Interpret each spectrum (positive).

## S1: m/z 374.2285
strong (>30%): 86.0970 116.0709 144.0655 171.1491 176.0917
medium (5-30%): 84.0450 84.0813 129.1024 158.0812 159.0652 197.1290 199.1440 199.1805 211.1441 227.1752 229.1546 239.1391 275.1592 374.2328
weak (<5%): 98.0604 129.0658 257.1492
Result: Likely formula C17H31N3O6 ([M+H]+, ion C17H32N3O6+). Confidence 0.99. tR 226 s.
Assigned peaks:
84.0450: C4H6NO+
84.0813: C5H10N+
86.0970: C5H12N+
98.0604: C5H8NO+
116.0709: C5H10NO2+
129.0658: C5H9N2O2+
129.1024: C6H13N2O+
144.0655: C6H10NO3+
158.0812: C7H12NO3+
159.0652: C7H11O4+
171.1491: C9H19N2O+
176.0917: C7H14NO4+
197.1290: C10H17N2O2+
199.1440: C10H19N2O2+
199.1805: C11H23N2O+
211.1441: C11H19N2O2+
227.1752: C12H23N2O2+
229.1546: C11H21N2O3+
239.1391: C12H19N2O3+
257.1492: C12H21N2O4+
374.2328: precursor

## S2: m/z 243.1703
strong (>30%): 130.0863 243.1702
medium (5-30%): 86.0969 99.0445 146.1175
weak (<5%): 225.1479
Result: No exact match. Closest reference: Leucylproline, CC(C)CC(N)C(=O)N1CCCC1C(=O)O ([M+H]+ 229.1547), shifted by +14.0157 (+CH2). That gives C12H22N2O3 ([M+H]+). Treat the relationship as a lead only. tR 227 s.
Assigned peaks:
86.0969: C5H12N+
130.0863: C6H12NO2+
146.1175: C7H16NO2+
243.1702: precursor

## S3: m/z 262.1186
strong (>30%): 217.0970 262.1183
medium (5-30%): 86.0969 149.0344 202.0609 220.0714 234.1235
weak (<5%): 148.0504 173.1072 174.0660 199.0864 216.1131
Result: C13H15N3O3, seen as [M+H]+. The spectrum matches Imazapyr, CC(C)C1(C)N=C(c2ncccc2C(=O)O)NC1=O (MSI level 2). tR 232 s.
Assigned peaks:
86.0969: C5H12N+
148.0504: C7H6N3O+
149.0344: C7H5N2O2+
173.1072: C11H13N2+
174.0660: C9H8N3O+
199.0864: C12H11N2O+
202.0609: C10H8N3O2+
216.1131: C12H14N3O+
217.0970: C12H13N2O2+
220.0714: C10H10N3O3+
234.1235: C12H16N3O2+
262.1183: precursor

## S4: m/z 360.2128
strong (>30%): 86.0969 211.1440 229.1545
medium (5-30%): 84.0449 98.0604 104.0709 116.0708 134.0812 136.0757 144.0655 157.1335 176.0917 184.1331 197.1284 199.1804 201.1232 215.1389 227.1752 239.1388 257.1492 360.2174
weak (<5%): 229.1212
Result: Likely formula C16H29N3O6 ([M+H]+, ion C16H30N3O6+). Confidence 0.95. tR 232 s.
Assigned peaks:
84.0449: C4H6NO+
86.0969: C5H12N+
98.0604: C5H8NO+
104.0709: C4H10NO2+
116.0708: C5H10NO2+
134.0812: C5H12NO3+
136.0757: C8H10NO+
144.0655: C6H10NO3+
157.1335: C8H17N2O+
176.0917: C7H14NO4+
184.1331: C10H18NO2+
197.1284: C10H17N2O2+
199.1804: C11H23N2O+
201.1232: C9H17N2O3+
211.1440: C11H19N2O2+
215.1389: C10H19N2O3+
227.1752: C12H23N2O2+
229.1545: C11H21N2O3+
239.1388: C12H19N2O3+
257.1492: C12H21N2O4+
360.2174: precursor

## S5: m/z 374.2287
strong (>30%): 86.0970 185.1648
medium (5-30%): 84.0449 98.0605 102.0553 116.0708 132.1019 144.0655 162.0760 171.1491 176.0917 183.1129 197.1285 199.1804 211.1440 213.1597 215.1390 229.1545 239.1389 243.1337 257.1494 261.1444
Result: Likely formula C17H31N3O6 ([M+H]+, ion C17H32N3O6+). Confidence 0.99. tR 232 s.
Assigned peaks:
84.0449: C4H6NO+
86.0970: C5H12N+
98.0605: C5H8NO+
102.0553: C4H8NO2+
116.0708: C5H10NO2+
132.1019: C6H14NO2+
144.0655: C6H10NO3+
162.0760: C6H12NO4+
171.1491: C9H19N2O+
176.0917: C7H14NO4+
183.1129: C9H15N2O2+
185.1648: C10H21N2O+
197.1285: C10H17N2O2+
199.1804: C11H23N2O+
211.1440: C11H19N2O2+
213.1597: C11H21N2O2+
215.1390: C10H19N2O3+
229.1545: C11H21N2O3+
239.1389: C12H19N2O3+
243.1337: C11H19N2O4+
257.1494: C12H21N2O4+
261.1444: C11H21N2O5+

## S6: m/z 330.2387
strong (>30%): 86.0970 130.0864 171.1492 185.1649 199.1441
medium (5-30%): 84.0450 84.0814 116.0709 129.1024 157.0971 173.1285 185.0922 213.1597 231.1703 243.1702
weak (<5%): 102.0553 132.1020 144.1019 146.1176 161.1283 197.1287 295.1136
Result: Likely formula C16H31N3O4 ([M+H]+, ion C16H32N3O4+). Confidence 0.99. tR 233 s.
Assigned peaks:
84.0450: C4H6NO+
84.0814: C5H10N+
86.0970: C5H12N+
102.0553: C4H8NO2+
116.0709: C5H10NO2+
129.1024: C6H13N2O+
130.0864: C6H12NO2+
132.1020: C6H14NO2+
144.1019: C7H14NO2+
146.1176: C7H16NO2+
157.0971: C7H13N2O2+
171.1492: C9H19N2O+
173.1285: C8H17N2O2+
185.0922: C8H13N2O3+
185.1649: C10H21N2O+
199.1441: C10H19N2O2+
213.1597: C11H21N2O2+
231.1703: C11H23N2O3+
243.1702: C12H23N2O3+

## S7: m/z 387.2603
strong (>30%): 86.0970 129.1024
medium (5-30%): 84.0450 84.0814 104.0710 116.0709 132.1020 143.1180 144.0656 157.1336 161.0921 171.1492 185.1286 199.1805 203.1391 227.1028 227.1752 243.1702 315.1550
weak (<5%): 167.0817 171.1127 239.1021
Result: Likely formula C18H34N4O5 ([M+H]+, ion C18H35N4O5+). Confidence 0.92. tR 234 s.
Assigned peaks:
84.0450: C4H6NO+
84.0814: C5H10N+
86.0970: C5H12N+
104.0710: C4H10NO2+
116.0709: C5H10NO2+
129.1024: C6H13N2O+
132.1020: C6H14NO2+
143.1180: C7H15N2O+
144.0656: C6H10NO3+
157.1336: C8H17N2O+
161.0921: C6H13N2O3+
167.0817: C8H11N2O2+
171.1127: C8H15N2O2+
171.1492: C9H19N2O+
185.1286: C9H17N2O2+
199.1805: C11H23N2O+
203.1391: C9H19N2O3+
227.1028: C10H15N2O4+
227.1752: C12H23N2O2+
243.1702: C12H23N2O3+

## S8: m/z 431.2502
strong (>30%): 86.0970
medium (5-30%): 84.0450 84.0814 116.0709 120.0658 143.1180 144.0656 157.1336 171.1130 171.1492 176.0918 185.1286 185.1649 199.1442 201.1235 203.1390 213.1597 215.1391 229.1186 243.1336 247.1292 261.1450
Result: Likely formula C19H34N4O7 ([M+H]+, ion C19H35N4O7+). Confidence 0.91. tR 234 s.
Assigned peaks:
84.0450: C4H6NO+
84.0814: C5H10N+
86.0970: C5H12N+
116.0709: C5H10NO2+
120.0658: C4H10NO3+
143.1180: C7H15N2O+
144.0656: C6H10NO3+
157.1336: C8H17N2O+
171.1130: C8H15N2O2+
171.1492: C9H19N2O+
176.0918: C7H14NO4+
185.1286: C9H17N2O2+
185.1649: C10H21N2O+
199.1442: C10H19N2O2+
201.1235: C9H17N2O3+
203.1390: C9H19N2O3+
213.1597: C11H21N2O2+
215.1391: C10H19N2O3+
229.1186: C10H17N2O4+
243.1336: C11H19N2O4+
247.1292: C10H19N2O5+
261.1450: C11H21N2O5+

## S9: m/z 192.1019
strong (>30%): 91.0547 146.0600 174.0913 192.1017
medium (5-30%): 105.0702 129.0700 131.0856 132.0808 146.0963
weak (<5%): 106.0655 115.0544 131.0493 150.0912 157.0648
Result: Composition C11H14NO2+; not identified further. Confidence 1.00. tR 235 s.
Assigned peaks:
91.0547: C7H7+
105.0702: C8H9+
115.0544: C9H7+
129.0700: C10H9+
132.0808: C9H10N+
146.0600: C9H8NO+
146.0963: C10H12N+
150.0912: C9H12NO+
157.0648: C11H9O+
174.0913: C11H12NO+
192.1017: precursor

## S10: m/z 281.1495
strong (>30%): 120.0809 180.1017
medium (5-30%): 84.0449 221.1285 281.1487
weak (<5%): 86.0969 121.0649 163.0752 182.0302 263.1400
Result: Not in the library, but it fragments like 3-amino-4-((1-methoxy-1-oxo-3-phenylpropan-2-yl)amino)-2-oxobutanoic acid (COC(=O)C(Cc1ccccc1)NCC(N)C(=O)C(=O)O) offset by -13.9793 = +H2 -O. Ion C14H21N2O4+, neutral C14H20N2O4. The scaffold is a hypothesis. tR 235 s.
Assigned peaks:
84.0449: C4H6NO+
120.0809: C8H10N+
121.0649: C8H9O+
163.0752: C10H11O2+
180.1017: C10H14NO2+
221.1285: C12H17N2O2+
263.1400: C14H19N2O3+
281.1487: precursor

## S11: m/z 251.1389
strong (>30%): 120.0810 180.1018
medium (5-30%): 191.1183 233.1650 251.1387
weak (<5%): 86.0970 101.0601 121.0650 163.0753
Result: Composition C13H19N2O3+; not identified further. Class: Carboxylic acids and derivatives. Confidence 1.00. tR 236 s.
Assigned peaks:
101.0601: C5H9O2+
120.0810: C8H10N+
163.0753: C10H11O2+
180.1018: C10H14NO2+
191.1183: C11H15N2O+
251.1387: precursor

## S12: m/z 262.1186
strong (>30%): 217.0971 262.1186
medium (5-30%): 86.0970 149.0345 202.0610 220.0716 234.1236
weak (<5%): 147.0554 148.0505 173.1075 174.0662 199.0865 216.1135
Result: [M+H]+ of Imazapyr (C13H15N3O3); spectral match. c1ccnc(C2=NC(C)(C(C)C)C(=O)N2)c1C(=O)O. tR 238 s.
Assigned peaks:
86.0970: C5H12N+
147.0554: C8H7N2O+
148.0505: C7H6N3O+
149.0345: C7H5N2O2+
173.1075: C11H13N2+
174.0662: C9H8N3O+
199.0865: C12H11N2O+
202.0610: C10H8N3O2+
216.1135: C12H14N3O+
217.0971: C12H13N2O2+
220.0716: C10H10N3O3+
234.1236: C12H16N3O2+
262.1186: precursor

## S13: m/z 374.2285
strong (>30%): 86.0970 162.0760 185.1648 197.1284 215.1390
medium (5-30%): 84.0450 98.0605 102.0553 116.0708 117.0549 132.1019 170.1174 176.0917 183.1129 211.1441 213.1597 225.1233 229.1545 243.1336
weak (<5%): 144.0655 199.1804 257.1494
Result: Likely formula C17H31N3O6 ([M+H]+, ion C17H32N3O6+). Confidence 1.00. tR 238 s.
Assigned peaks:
84.0450: C4H6NO+
86.0970: C5H12N+
98.0605: C5H8NO+
102.0553: C4H8NO2+
116.0708: C5H10NO2+
117.0549: C5H9O3+
132.1019: C6H14NO2+
144.0655: C6H10NO3+
162.0760: C6H12NO4+
170.1174: C9H16NO2+
176.0917: C7H14NO4+
183.1129: C9H15N2O2+
185.1648: C10H21N2O+
197.1284: C10H17N2O2+
199.1804: C11H23N2O+
211.1441: C11H19N2O2+
213.1597: C11H21N2O2+
215.1390: C10H19N2O3+
225.1233: C11H17N2O3+
229.1545: C11H21N2O3+
243.1336: C11H19N2O4+
257.1494: C12H21N2O4+

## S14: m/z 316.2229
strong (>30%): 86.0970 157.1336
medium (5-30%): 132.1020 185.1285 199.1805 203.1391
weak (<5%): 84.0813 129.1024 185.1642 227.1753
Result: Likely formula C15H29N3O4 ([M+H]+, ion C15H30N3O4+). Confidence 0.97. tR 238 s.
Possible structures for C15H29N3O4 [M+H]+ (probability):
Ala-Ile-Ile, CCC(C)C(NC(=O)C(NC(=O)C(C)N)C(C)CC)C(=O)O 8%
Ala-Ile-Leu, CCC(C)C(NC(=O)C(C)N)C(=O)NC(CC(C)C)C(=O)O 6%
Ala-Leu-Ile, CCC(C)C(NC(=O)C(CC(C)C)NC(=O)C(C)N)C(=O)O 5%
Ala-Leu-Leu, CC(C)CC(NC(=O)C(CC(C)C)NC(=O)C(C)N)C(=O)O 3%
something else 78%
Assigned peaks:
84.0813: C5H10N+
86.0970: C5H12N+
132.1020: C6H14NO2+
157.1336: C8H17N2O+
185.1285: C9H17N2O2+
199.1805: C11H23N2O+
203.1391: C9H19N2O3+

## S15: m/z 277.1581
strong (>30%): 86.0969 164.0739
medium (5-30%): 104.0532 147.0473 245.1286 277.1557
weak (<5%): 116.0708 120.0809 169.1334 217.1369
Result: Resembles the [M+H]+ spectrum of Leu-met (CSCCC(NC(=O)C(N)CC(C)C)C(=O)O, m/z 263.1424); the precursor differs by +CH2. Formula C12H24N2O3S, [M+H]+. Probably one more CH2 (methylated form or homolog); the site is not known. Treat the relationship as a lead only. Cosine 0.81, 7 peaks. tR 242 s.
Assigned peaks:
86.0969: C5H12N+
104.0532: C4H10NS+
116.0708: C5H10NO2+
120.0809: C8H10N+
147.0473: C6H11O2S+
164.0739: C6H14NO2S+
169.1334: C9H17N2O+
277.1557: precursor

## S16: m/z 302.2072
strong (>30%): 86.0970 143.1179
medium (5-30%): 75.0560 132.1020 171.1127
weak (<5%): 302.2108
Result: Likely formula C14H27N3O4 ([M+H]+, ion C14H28N3O4+). Confidence 0.99. tR 243 s.
Possible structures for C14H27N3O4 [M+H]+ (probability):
Gly-Ile-Ile, CCC(C)C(NC(=O)C(NC(=O)CN)C(C)CC)C(=O)O 17%
Gly-Leu-Ile, CCC(C)C(NC(=O)C(CC(C)C)NC(=O)CN)C(=O)O 5%
Gly-Ile-Leu, CCC(C)C(NC(=O)CN)C(=O)NC(CC(C)C)C(=O)O 4%
something else 74%
Assigned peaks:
75.0560: C2H7N2O+
86.0970: C5H12N+
132.1020: C6H14NO2+
143.1179: C7H15N2O+
171.1127: C8H15N2O2+
302.2108: precursor

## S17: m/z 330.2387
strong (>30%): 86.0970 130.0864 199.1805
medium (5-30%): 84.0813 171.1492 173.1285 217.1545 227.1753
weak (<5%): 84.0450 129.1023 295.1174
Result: Likely formula C16H31N3O4 ([M+H]+, ion C16H32N3O4+). Class: Polypeptides. Confidence 0.99. tR 244 s.
Assigned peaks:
84.0813: C5H10N+
86.0970: C5H12N+
129.1023: C6H13N2O+
130.0864: C6H12NO2+
171.1492: C9H19N2O+
173.1285: C8H17N2O2+
199.1805: C11H23N2O+
217.1545: C10H21N2O3+
227.1753: C12H23N2O2+

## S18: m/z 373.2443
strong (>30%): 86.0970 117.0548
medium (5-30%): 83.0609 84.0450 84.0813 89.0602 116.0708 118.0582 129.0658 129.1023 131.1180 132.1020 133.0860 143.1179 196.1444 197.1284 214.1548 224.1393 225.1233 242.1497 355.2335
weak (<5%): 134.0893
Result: Likely formula C17H32N4O5 ([M+H]+, ion C17H33N4O5+). Confidence 1.00. tR 245 s.
Assigned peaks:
83.0609: C4H7N2+
84.0450: C4H6NO+
84.0813: C5H10N+
86.0970: C5H12N+
116.0708: C5H10NO2+
117.0548: C5H9O3+
129.0658: C5H9N2O2+
129.1023: C6H13N2O+
131.1180: C6H15N2O+
132.1020: C6H14NO2+
143.1179: C7H15N2O+
196.1444: C10H18N3O+
197.1284: C10H17N2O2+
214.1548: C10H20N3O2+
224.1393: C11H18N3O2+
225.1233: C11H17N2O3+
242.1497: C11H20N3O3+
355.2335: C17H31N4O4+

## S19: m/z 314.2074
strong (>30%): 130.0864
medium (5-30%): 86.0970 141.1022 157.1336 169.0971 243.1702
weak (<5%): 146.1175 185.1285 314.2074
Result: Likely formula C15H27N3O4 ([M+H]+, ion C15H28N3O4+). Confidence 0.96. tR 245 s.
Assigned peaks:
86.0970: C5H12N+
130.0864: C6H12NO2+
141.1022: C7H13N2O+
146.1175: C7H16NO2+
157.1336: C8H17N2O+
169.0971: C8H13N2O2+
185.1285: C9H17N2O2+
243.1702: C12H23N2O3+
314.2074: precursor

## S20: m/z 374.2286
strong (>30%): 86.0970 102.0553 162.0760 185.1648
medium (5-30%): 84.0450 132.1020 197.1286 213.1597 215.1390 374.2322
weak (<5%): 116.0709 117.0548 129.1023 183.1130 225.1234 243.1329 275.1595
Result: Likely formula C17H31N3O6 ([M+H]+, ion C17H32N3O6+). Confidence 0.96. tR 245 s.
Assigned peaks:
84.0450: C4H6NO+
86.0970: C5H12N+
102.0553: C4H8NO2+
116.0709: C5H10NO2+
132.1020: C6H14NO2+
162.0760: C6H12NO4+
185.1648: C10H21N2O+
197.1286: C10H17N2O2+
213.1597: C11H21N2O2+
215.1390: C10H19N2O3+
275.1595: C12H23N2O5+
374.2322: precursor

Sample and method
Source given for the study: environmental samples
Mass spectrometer: Q Exactive
Material: seawater dissolved organic matter
Method: IODA acquisition, positive mode
Dataset: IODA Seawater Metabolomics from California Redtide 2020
